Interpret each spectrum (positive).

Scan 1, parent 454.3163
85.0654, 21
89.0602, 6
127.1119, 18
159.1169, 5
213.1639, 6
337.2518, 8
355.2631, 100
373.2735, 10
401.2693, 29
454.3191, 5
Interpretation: Composition C25H44NO6+; not identified further. Class: Steroids and steroid derivatives. Estimated probability 0.99. RT 9.7 min.
Assigned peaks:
  85.0654 C5H9O+
  127.1119 C8H15O+
  159.1169 C12H15+
  213.1639 C16H21+
  355.2631 C24H35O2+ (CH9NO4 lost)
  373.2735 C24H37O3+ (CH7NO3 lost)
  401.2693 C25H37O4+ (2 H2O + NH3 lost)
  454.3191 C25H44NO6+ precursor

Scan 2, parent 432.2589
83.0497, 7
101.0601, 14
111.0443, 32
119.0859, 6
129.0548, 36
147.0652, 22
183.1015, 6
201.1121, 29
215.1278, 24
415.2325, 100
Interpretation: Ion C21H38NO8+, likely [M+NH4]+ of C21H34O8; structure open. Estimated probability 0.97. RT 9.9 min.
Assigned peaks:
  83.0497 C5H7O+
  101.0601 C5H9O2+
  111.0443 C6H7O2+
  119.0859 C9H11+
  129.0548 C6H9O3+
  147.0652 C6H11O4+
  183.1015 C10H15O3+
  201.1121 C10H17O4+
  215.1278 C11H19O4+
  415.2325 C21H35O8+ (NH3 lost)

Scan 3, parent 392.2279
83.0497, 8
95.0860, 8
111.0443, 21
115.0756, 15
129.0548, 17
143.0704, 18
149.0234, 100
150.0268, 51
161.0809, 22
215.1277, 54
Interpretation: Ion C18H34NO8+, likely [M+NH4]+ of C18H30O8; structure open. Estimated probability 0.95. RT 9.5 min.
Assigned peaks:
  83.0497 C5H7O+
  95.0860 C7H11+
  111.0443 C6H7O2+
  115.0756 C6H11O2+
  129.0548 C6H9O3+
  143.0704 C7H11O3+
  149.0234 C8H5O3+
  161.0809 C7H13O4+
  215.1277 C11H19O4+ (C7H15NO4 lost)

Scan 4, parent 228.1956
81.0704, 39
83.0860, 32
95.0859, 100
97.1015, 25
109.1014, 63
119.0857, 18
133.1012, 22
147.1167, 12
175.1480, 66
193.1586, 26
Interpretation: Composition C13H26NO2+; not identified further. Class: Fatty Acyls. Estimated probability 1.00. RT 9.4 min.
Assigned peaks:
  81.0704 C6H9+ (C7H17NO2 lost)
  83.0860 C6H11+ (C7H15NO2 lost)
  95.0859 C7H11+ (C6H15NO2 lost)
  97.1015 C7H13+ (C6H13NO2 lost)
  109.1014 C8H13+ (C5H13NO2 lost)
  119.0857 C9H11+ (C4H15NO2 lost)
  133.1012 C10H13+ (C3H13NO2 lost)
  147.1167 C11H15+ (C2H11NO2 lost)
  175.1480 C13H19+ (2 H2O + NH3 lost)
  193.1586 C13H21O+ (H2O + NH3 lost)

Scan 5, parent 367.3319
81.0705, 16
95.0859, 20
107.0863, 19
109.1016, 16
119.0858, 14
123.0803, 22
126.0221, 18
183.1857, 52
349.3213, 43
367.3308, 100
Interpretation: Tentative composition C22H43N2O2+. Estimated probability 0.69. RT 9.5 min.
Assigned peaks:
  81.0705 C6H9+
  95.0859 C7H11+
  107.0863 C8H11+
  109.1016 C8H13+
  119.0858 C9H11+
  123.0803 C8H11O+
  183.1857 C11H23N2+ (C11H20O2 lost)
  349.3213 C22H41N2O+ (H2O lost)
  367.3308 C22H43N2O2+ precursor

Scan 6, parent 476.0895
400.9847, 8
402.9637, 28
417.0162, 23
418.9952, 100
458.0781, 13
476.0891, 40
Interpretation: No annotation. RT 9.5 min.

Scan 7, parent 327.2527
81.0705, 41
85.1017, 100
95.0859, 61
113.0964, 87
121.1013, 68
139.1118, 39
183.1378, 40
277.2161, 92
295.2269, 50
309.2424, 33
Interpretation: Ion C19H35O4+, likely [M+H]+ of C19H34O4; structure open. Class: Fatty Acyls. Estimated probability 0.95. RT 9.6 min.
Assigned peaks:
  81.0705 C6H9+
  85.1017 C6H13+
  95.0859 C7H11+
  113.0964 C7H13O+
  121.1013 C9H13+
  139.1118 C9H15O+ (C10H20O3 lost)
  183.1378 C11H19O2+ (C8H16O2 lost)
  277.2161 C18H29O2+ (CH6O2 lost)
  295.2269 C18H31O3+ (CH4O lost)
  309.2424 C19H33O3+ (H2O lost)

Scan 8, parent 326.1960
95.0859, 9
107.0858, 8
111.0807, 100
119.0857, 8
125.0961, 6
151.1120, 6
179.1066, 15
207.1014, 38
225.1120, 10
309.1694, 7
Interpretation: Tentative composition C17H28NO5+. Estimated probability 0.88. RT 9.8 min.
Assigned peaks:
  95.0859 C7H11+
  107.0858 C8H11+
  111.0807 C7H11O+
  119.0857 C9H11+
  125.0961 C8H13O+
  151.1120 C10H15O+ (C7H13NO4 lost)
  179.1066 C11H15O2+ (C6H13NO3 lost)
  207.1014 C12H15O3+ (C5H13NO2 lost)
  225.1120 C12H17O4+ (C5H11NO lost)
  309.1694 C17H25O5+ (NH3 lost)

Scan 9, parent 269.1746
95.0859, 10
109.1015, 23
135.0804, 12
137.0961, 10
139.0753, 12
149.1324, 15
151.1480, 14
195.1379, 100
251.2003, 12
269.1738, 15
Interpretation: Ion C15H25O4+, likely [M+H]+ of C15H24O4; structure open. Estimated probability 0.91. RT 9.8 min.
Assigned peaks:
  95.0859 C7H11+ (C8H14O4 lost)
  109.1015 C8H13+ (C7H12O4 lost)
  135.0804 C9H11O+ (C6H14O3 lost)
  137.0961 C9H13O+ (C6H12O3 lost)
  139.0753 C8H11O2+ (C7H14O2 lost)
  149.1324 C11H17+ (C4H8O4 lost)
  151.1480 C11H19+ (C4H6O4 lost)
  195.1379 C12H19O2+ (C3H6O2 lost)
  269.1738 C15H25O4+ precursor

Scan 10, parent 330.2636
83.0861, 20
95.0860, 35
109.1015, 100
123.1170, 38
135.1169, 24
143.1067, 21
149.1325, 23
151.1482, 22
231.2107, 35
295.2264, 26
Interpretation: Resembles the [M+NH4]+ spectrum of Nephrosteranic acid (CCCCCCCCCCCC1OC(=O)C(C)C1C(=O)O, m/z 316.2482); the precursor differs by +CH2. Ion C18H36NO4+, neutral C18H32O4. The scaffold is a hypothesis. RT 9.6 min.
Assigned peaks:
  83.0861 C6H11+
  95.0860 C7H11+
  109.1015 C8H13+
  123.1170 C9H15+
  135.1169 C10H15+ (C8H21NO4 lost)
  149.1325 C11H17+ (C7H19NO4 lost)
  151.1482 C11H19+ (C7H17NO4 lost)
  231.2107 C17H27+ (CH9NO4 lost)
  295.2264 C18H31O3+ (H2O + NH3 lost)

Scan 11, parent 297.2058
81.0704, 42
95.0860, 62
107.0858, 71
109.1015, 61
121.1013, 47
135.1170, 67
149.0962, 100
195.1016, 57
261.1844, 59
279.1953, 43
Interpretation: Composition C17H29O4+; not identified further. Estimated probability 0.99. RT 9.4 min.
Assigned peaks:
  81.0704 C6H9+
  95.0860 C7H11+
  107.0858 C8H11+ (C9H18O4 lost)
  109.1015 C8H13+ (C9H16O4 lost)
  121.1013 C9H13+ (C8H16O4 lost)
  135.1170 C10H15+ (C7H14O4 lost)
  149.0962 C10H13O+ (C7H16O3 lost)
  195.1016 C11H15O3+ (C6H14O lost)
  261.1844 C17H25O2+ (2 H2O lost)
  279.1953 C17H27O3+ (H2O lost)

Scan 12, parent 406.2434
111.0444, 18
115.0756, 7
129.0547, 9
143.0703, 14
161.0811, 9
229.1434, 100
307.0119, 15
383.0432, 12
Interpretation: Ion C19H36NO8+, likely [M+NH4]+ of C19H32O8; structure open. Estimated probability 0.96. RT 9.8 min.
Assigned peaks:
  111.0444 C6H7O2+
  115.0756 C6H11O2+
  129.0547 C6H9O3+
  143.0703 C7H11O3+
  161.0811 C7H13O4+
  229.1434 C12H21O4+ (C7H15NO4 lost)
Chance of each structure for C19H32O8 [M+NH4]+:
  COC(=O)CCCCC(=O)OCC(C)(C)COC(=O)CCCCC(=O)OC (in silico) (12%)
  other (88%)

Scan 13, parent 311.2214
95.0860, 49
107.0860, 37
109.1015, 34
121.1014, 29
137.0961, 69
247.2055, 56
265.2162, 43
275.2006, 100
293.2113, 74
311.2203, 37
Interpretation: Composition C18H31O4+; not identified further. Estimated probability 1.00. RT 9.8 min.
Assigned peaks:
  95.0860 C7H11+
  107.0860 C8H11+
  109.1015 C8H13+
  121.1014 C9H13+ (C9H18O4 lost)
  137.0961 C9H13O+ (C9H18O3 lost)
  247.2055 C17H27O+ (CH2O2 + H2O lost)
  265.2162 C17H29O2+ (CH2O2 lost)
  275.2006 C18H27O2+ (2 H2O lost)
  293.2113 C18H29O3+ (H2O lost)
  311.2203 C18H31O4+ precursor

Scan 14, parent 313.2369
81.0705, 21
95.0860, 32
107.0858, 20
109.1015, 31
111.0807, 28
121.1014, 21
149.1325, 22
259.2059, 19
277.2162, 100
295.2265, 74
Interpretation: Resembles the [M+H-H2O]+ spectrum of FA 18:2;O3 (m/z 311.2217); the precursor differs by +H2. Ion formula C18H33O4+. Most simply two more hydrogens (a reduced form), position undetermined. Treat the relationship as a lead only. RT 9.9 min.
Assigned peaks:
  81.0705 C6H9+
  95.0860 C7H11+
  107.0858 C8H11+
  109.1015 C8H13+
  111.0807 C7H11O+
  121.1014 C9H13+ (C9H20O4 lost)
  149.1325 C11H17+ (C7H16O4 lost)
  259.2059 C18H27O+ (3 H2O lost)
  277.2162 C18H29O2+ (2 H2O lost)
  295.2265 C18H31O3+ (H2O lost)

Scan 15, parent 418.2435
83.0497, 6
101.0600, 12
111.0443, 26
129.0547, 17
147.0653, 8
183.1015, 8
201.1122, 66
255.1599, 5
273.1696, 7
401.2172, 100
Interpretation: Composition C20H36NO8+; not identified further. Estimated probability 1.00. RT 9.7 min.
Assigned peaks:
  83.0497 C5H7O+
  101.0600 C5H9O2+
  111.0443 C6H7O2+
  129.0547 C6H9O3+
  147.0653 C6H11O4+
  183.1015 C10H15O3+
  201.1122 C10H17O4+
  255.1599 C14H23O4+ (C6H13NO4 lost)
  273.1696 C14H25O5+ (C6H11NO3 lost)
  401.2172 C20H33O8+ (NH3 lost)

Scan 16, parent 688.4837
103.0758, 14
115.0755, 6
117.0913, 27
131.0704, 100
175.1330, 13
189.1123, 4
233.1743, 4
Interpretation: Ion C33H70NO13+, likely [M+NH4]+ of C33H66O13; structure open. Estimated probability 0.98. RT 9.6 min.
Assigned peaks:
  103.0758 C5H11O2+
  115.0755 C6H11O2+
  117.0913 C6H13O2+
  131.0704 C6H11O3+
  175.1330 C9H19O3+
  189.1123 C9H17O4+
  233.1743 C12H25O4+
Chance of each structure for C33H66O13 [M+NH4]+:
  CC(O)COC(C)COC(C)COC(C)COC(C)COC(C)COC(C)COC(C)COC(C)COC(C)COC(C)C(=O)O (in silico) (12%)
  CC(O)COC(C)COC(C)COC(C)COC(C)COC(C)COC(C)COC(C)COC(C)COC(C)COCCC(=O)O (6%)
  other (82%)

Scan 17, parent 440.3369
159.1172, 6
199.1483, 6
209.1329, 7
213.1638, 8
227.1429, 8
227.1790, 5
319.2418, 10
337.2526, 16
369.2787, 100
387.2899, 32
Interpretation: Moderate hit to Cholic Acid, Methyl Ester, COC(=O)CCC(C)C1CCC2C3C(O)CC4CC(O)CCC4(C)C3CC(O)C12C; C25H42O5 as [M+NH4]+. The formula is firmer than the structure. Belongs to Lipids and lipid-like molecules > Steroids and steroid derivatives. RT 9.9 min.
Assigned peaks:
  159.1172 C12H15+
  199.1483 C15H19+
  209.1329 C16H17+
  213.1638 C16H21+
  337.2526 C24H33O+ (CH13NO4 lost)
  369.2787 C25H37O2+ (H9NO3 lost)
  387.2899 C25H39O3+ (2 H2O + NH3 lost)

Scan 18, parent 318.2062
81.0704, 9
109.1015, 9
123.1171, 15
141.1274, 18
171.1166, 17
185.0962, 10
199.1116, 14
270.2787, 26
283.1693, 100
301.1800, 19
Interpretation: Composition C19H28NO3+; not identified further. Estimated probability 1.00. RT 9.7 min.
Assigned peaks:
  81.0704 C6H9+
  109.1015 C8H13+
  123.1171 C9H15+ (C10H13NO3 lost)
  141.1274 C9H17O+ (C10H11NO2 lost)
  171.1166 C13H15+ (C6H13NO3 lost)
  185.0962 C13H13O+ (C6H15NO2 lost)
  199.1116 C14H15O+ (C5H13NO2 lost)
  283.1693 C19H23O2+ (H2O + NH3 lost)
  301.1800 C19H25O3+ (NH3 lost)

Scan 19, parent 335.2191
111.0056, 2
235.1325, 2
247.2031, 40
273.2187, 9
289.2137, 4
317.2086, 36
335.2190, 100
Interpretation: Ion C18H32NaO4+, likely [M+Na]+ of C18H32O4; structure open. Estimated probability 0.98. RT 9.7 min.
Assigned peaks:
  111.0056 C3H4NaO3+
  247.2031 C15H28NaO+ (C3H4O3 lost)
  273.2187 C17H30NaO+ (CH2O3 lost)
  289.2137 C17H30NaO2+ (CH2O2 lost)
  317.2086 C18H30NaO3+ (H2O lost)
  335.2190 C18H32NaO4+ precursor

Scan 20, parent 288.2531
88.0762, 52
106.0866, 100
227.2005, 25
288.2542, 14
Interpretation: Lauryl diethanolamide, CCCCCCCCCCCC(=O)N(CCO)CCO or a close isomer (C16H33NO3, [M+H]+). Class: Fatty Acyls. Estimated probability 0.99. RT 9.7 min.
Assigned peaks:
  88.0762 C4H10NO+
  106.0866 C4H12NO2+ (C12H22O lost)
  227.2005 C14H27O2+ (C2H7NO lost)
  288.2542 C16H34NO3+ precursor

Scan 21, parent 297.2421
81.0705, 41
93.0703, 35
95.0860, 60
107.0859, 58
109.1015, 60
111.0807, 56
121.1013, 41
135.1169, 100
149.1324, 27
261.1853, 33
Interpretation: Composition C18H33O3+; not identified further. Estimated probability 1.00. RT 9.6 min.
Assigned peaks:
  81.0705 C6H9+
  93.0703 C7H9+
  95.0860 C7H11+
  107.0859 C8H11+ (C10H22O3 lost)
  109.1015 C8H13+ (C10H20O3 lost)
  111.0807 C7H11O+ (C11H22O2 lost)
  121.1013 C9H13+ (C9H20O3 lost)
  135.1169 C10H15+ (C8H18O3 lost)
  149.1324 C11H17+ (C7H16O3 lost)

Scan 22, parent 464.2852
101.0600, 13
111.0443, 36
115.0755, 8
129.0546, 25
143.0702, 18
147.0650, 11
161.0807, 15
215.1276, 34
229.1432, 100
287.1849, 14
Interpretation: Ion C22H42NO9+, likely [M+NH4]+ of C22H38O9; structure open. Estimated probability 0.98. RT 9.3 min.
Assigned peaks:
  101.0600 C5H9O2+
  111.0443 C6H7O2+
  115.0755 C6H11O2+
  129.0546 C6H9O3+
  143.0702 C7H11O3+
  147.0650 C6H11O4+
  161.0807 C7H13O4+
  215.1276 C11H19O4+
  229.1432 C12H21O4+
  287.1849 C15H27O5+ (C7H15NO4 lost)

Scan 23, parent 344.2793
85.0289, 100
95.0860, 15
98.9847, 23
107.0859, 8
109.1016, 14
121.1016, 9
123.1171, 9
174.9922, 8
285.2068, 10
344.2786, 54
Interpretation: Composition C19H38NO4+; not identified further. Class: Fatty Acyls. Estimated probability 1.00. RT 9.4 min.
Assigned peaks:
  85.0289 C4H5O2+
  95.0860 C7H11+
  107.0859 C8H11+
  109.1016 C8H13+
  121.1016 C9H13+
  123.1171 C9H15+
  285.2068 C16H29O4+ (C3H9N lost)
  344.2786 C19H38NO4+ precursor

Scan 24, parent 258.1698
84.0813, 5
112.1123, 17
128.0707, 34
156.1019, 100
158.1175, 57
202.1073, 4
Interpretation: Composition C13H24NO4+; not identified further. Estimated probability 1.00. RT 9.4 min.
Assigned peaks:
  84.0813 C5H10N+ (C8H14O4 lost)
  112.1123 C7H14N+ (C6H10O4 lost)
  128.0707 C6H10NO2+ (C7H14O2 lost)
  156.1019 C8H14NO2+ (C5H10O2 lost)
  158.1175 C8H16NO2+ (C5H8O2 lost)
  202.1073 C9H16NO4+ (C4H8 lost)

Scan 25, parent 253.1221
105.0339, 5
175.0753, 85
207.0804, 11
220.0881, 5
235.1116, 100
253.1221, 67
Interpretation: Ion C17H17O2+, likely [M+H]+ of C17H16O2; structure open. Estimated probability 0.99. RT 9.8 min.
Assigned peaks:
  105.0339 C7H5O+ (C10H12O lost)
  175.0753 C11H11O2+ (C6H6 lost)
  207.0804 C15H11O+ (C2H6O lost)
  235.1116 C17H15O+ (H2O lost)
  253.1221 C17H17O2+ precursor

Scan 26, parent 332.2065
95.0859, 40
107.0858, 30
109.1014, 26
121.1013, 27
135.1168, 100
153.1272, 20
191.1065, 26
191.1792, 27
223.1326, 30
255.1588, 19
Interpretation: Ion C16H30NO6+, likely [M+NH4]+ of C16H26O6; structure open. Estimated probability 1.00. RT 9.6 min.
Assigned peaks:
  95.0859 C7H11+
  107.0858 C8H11+
  109.1014 C8H13+
  121.1013 C9H13+
  135.1168 C10H15+ (C6H15NO6 lost)
  153.1272 C10H17O+ (C6H13NO5 lost)
  191.1792 C14H23+ (C2H7NO6 lost)
  223.1326 C13H19O3+ (C3H11NO3 lost)
  255.1588 C14H23O4+ (C2H7NO2 lost)

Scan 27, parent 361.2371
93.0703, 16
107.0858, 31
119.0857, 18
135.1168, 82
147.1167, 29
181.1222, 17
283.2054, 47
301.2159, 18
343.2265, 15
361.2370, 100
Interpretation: Composition C22H33O4+; not identified further. Estimated probability 1.00. RT 9.8 min.
Assigned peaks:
  93.0703 C7H9+
  107.0858 C8H11+
  119.0857 C9H11+
  135.1168 C10H15+
  147.1167 C11H15+
  181.1222 C11H17O2+ (C11H16O2 lost)
  283.2054 C20H27O+ (C2H6O3 lost)
  301.2159 C20H29O2+ (C2H4O2 lost)
  343.2265 C22H31O3+ (H2O lost)
  361.2370 C22H33O4+ precursor

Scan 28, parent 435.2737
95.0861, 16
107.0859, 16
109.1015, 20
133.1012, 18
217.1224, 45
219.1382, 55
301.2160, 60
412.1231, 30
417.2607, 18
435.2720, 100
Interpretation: Tentative composition C25H39O6+. Estimated probability 0.84. RT 9.9 min.
Assigned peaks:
  95.0861 C7H11+
  107.0859 C8H11+
  109.1015 C8H13+
  133.1012 C10H13+
  217.1224 C14H17O2+
  219.1382 C14H19O2+
  301.2160 C20H29O2+ (C5H10O4 lost)
  435.2720 C25H39O6+ precursor

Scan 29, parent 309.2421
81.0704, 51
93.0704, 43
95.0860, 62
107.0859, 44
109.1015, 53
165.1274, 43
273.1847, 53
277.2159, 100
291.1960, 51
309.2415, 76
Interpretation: Composition C19H33O3+; not identified further. Estimated probability 1.00. RT 9.6 min.
Assigned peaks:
  81.0704 C6H9+
  93.0704 C7H9+
  95.0860 C7H11+
  107.0859 C8H11+
  109.1015 C8H13+
  165.1274 C11H17O+ (C8H16O2 lost)
  277.2159 C18H29O2+ (CH4O lost)
  309.2415 C19H33O3+ precursor

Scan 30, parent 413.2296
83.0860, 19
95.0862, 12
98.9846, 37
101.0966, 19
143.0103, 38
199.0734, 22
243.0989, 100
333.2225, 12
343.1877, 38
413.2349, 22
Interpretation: Ion C18H38O8P+, likely [M+H]+ of C18H37O8P; structure open. Class: Organic phosphoric acids and derivatives. Estimated probability 0.90. RT 9.4 min.
Assigned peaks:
  83.0860 C6H11+
  95.0862 C7H11+
  98.9846 H4O4P+
  101.0966 C6H13O+
  143.0103 C2H8O5P+
  199.0734 C6H16O5P+
  243.0989 C8H20O6P+ (C10H18O2 lost)
  343.1877 C14H32O7P+ (C4H6O lost)
  413.2349 C18H38O8P+ precursor

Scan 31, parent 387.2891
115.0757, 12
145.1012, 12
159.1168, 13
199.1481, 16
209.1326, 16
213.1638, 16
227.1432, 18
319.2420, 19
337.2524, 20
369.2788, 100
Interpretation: Composition C25H39O3+; not identified further. Class: Steroids and steroid derivatives. Estimated probability 1.00. RT 9.9 min.
Assigned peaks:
  115.0757 C6H11O2+
  145.1012 C11H13+
  159.1168 C12H15+
  199.1481 C15H19+ (C10H20O3 lost)
  209.1326 C16H17+ (C9H22O3 lost)
  213.1638 C16H21+ (C9H18O3 lost)
  227.1432 C16H19O+ (C9H20O2 lost)
  319.2420 C24H31+ (CH8O3 lost)
  337.2524 C24H33O+ (CH6O2 lost)
  369.2788 C25H37O2+ (H2O lost)

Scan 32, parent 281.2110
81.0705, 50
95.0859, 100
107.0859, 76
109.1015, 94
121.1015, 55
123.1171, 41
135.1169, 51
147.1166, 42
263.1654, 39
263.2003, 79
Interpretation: Composition C17H29O3+; not identified further. Estimated probability 1.00. RT 9.8 min.
Assigned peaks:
  81.0705 C6H9+
  95.0859 C7H11+ (C10H18O3 lost)
  107.0859 C8H11+ (C9H18O3 lost)
  109.1015 C8H13+ (C9H16O3 lost)
  121.1015 C9H13+ (C8H16O3 lost)
  123.1171 C9H15+ (C8H14O3 lost)
  135.1169 C10H15+ (C7H14O3 lost)
  147.1166 C11H15+ (C6H14O3 lost)
  263.2003 C17H27O2+ (H2O lost)

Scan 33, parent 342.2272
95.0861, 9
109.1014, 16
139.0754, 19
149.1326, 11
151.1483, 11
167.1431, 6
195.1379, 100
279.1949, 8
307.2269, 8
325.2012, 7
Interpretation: Composition C18H32NO5+; not identified further. Estimated probability 0.98. RT 9.8 min.
Assigned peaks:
  95.0861 C7H11+
  109.1014 C8H13+
  139.0754 C8H11O2+
  149.1326 C11H17+ (C7H15NO5 lost)
  151.1483 C11H19+ (C7H13NO5 lost)
  167.1431 C11H19O+ (C7H13NO4 lost)
  195.1379 C12H19O2+ (C6H13NO3 lost)
  279.1949 C17H27O3+ (CH5NO2 lost)
  325.2012 C18H29O5+ (NH3 lost)

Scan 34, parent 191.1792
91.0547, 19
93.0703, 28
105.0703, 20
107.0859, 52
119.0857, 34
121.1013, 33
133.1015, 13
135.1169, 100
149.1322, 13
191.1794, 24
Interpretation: Composition C14H23+; not identified further. May be an in-source fragment. Estimated probability 1.00. RT 9.6 min.
Assigned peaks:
  91.0547 C7H7+ (C7H16 lost)
  93.0703 C7H9+ (C7H14 lost)
  105.0703 C8H9+ (C6H14 lost)
  107.0859 C8H11+ (C6H12 lost)
  119.0857 C9H11+ (C5H12 lost)
  121.1013 C9H13+ (C5H10 lost)
  133.1015 C10H13+ (C4H10 lost)
  135.1169 C10H15+ (C4H8 lost)
  149.1322 C11H17+ (C3H6 lost)
  191.1794 C14H23+ precursor

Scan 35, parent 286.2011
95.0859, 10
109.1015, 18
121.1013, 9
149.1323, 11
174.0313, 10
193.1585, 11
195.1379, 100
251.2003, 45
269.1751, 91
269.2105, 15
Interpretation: Ion C15H28NO4+, likely [M+NH4]+ of C15H24O4; structure open. Estimated probability 0.95. RT 9.8 min.
Assigned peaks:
  95.0859 C7H11+ (C8H17NO4 lost)
  109.1015 C8H13+ (C7H15NO4 lost)
  121.1013 C9H13+ (C6H15NO4 lost)
  149.1323 C11H17+ (C4H11NO4 lost)
  193.1585 C13H21O+ (C2H7NO3 lost)
  195.1379 C12H19O2+ (C3H9NO2 lost)
  269.1751 C15H25O4+ (NH3 lost)

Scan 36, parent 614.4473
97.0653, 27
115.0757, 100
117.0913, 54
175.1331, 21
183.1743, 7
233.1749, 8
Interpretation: Ion C30H64NO11+, likely [M+NH4]+ of C30H60O11; structure open. Class: Organooxygen compounds. Estimated probability 0.95. RT 9.4 min.
Assigned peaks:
  97.0653 C6H9O+
  115.0757 C6H11O2+
  117.0913 C6H13O2+
  175.1331 C9H19O3+
  183.1743 C12H23O+
  233.1749 C12H25O4+
Chance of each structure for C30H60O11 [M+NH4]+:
  CC(O)COC(C)COC(C)COC(C)COC(C)COC(C)COC(C)COC(C)COC(C)COCC1CO1 (in silico) (14%)
  CC(CO)OCC(C)OCC(C)OCC(C)OCC(C)OCC(C)OCC(C)OCC(C)OCC(C)OCC1CO1 (in silico) (3%)
  other (83%)

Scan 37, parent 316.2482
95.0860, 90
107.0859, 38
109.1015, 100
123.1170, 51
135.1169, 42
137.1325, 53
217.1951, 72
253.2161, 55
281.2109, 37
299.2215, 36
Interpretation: Ion C17H34NO4+, likely [M+NH4]+ of C17H30O4; structure open. Estimated probability 0.99. RT 9.3 min.
Assigned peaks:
  95.0860 C7H11+
  107.0859 C8H11+
  109.1015 C8H13+
  123.1170 C9H15+ (C8H19NO4 lost)
  135.1169 C10H15+ (C7H19NO4 lost)
  137.1325 C10H17+ (C7H17NO4 lost)
  217.1951 C16H25+ (CH9NO4 lost)
  253.2161 C16H29O2+ (CH5NO2 lost)
  281.2109 C17H29O3+ (H2O + NH3 lost)
  299.2215 C17H31O4+ (NH3 lost)

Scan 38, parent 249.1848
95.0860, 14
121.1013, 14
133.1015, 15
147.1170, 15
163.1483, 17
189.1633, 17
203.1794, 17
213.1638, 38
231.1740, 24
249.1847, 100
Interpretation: Composition C16H25O2+; not identified further. Estimated probability 1.00. RT 9.9 min.
Assigned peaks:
  95.0860 C7H11+ (C9H14O2 lost)
  121.1013 C9H13+ (C7H12O2 lost)
  133.1015 C10H13+ (C6H12O2 lost)
  147.1170 C11H15+ (C5H10O2 lost)
  163.1483 C12H19+ (C4H6O2 lost)
  189.1633 C14H21+ (C2H4O2 lost)
  203.1794 C15H23+ (CH2O2 lost)
  213.1638 C16H21+ (2 H2O lost)
  231.1740 C16H23O+ (H2O lost)
  249.1847 C16H25O2+ precursor

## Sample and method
Source given for the study: environmental samples
Acquired on: Q Exactive
Extract: solid phase extraction (PPL), methanol elution
Method: C18 reverse phase, Q Exactive
Depth (m): 10
Material: seawater dissolved organic matter
Setting: reef
Study: DOM samples from Aruba 2019
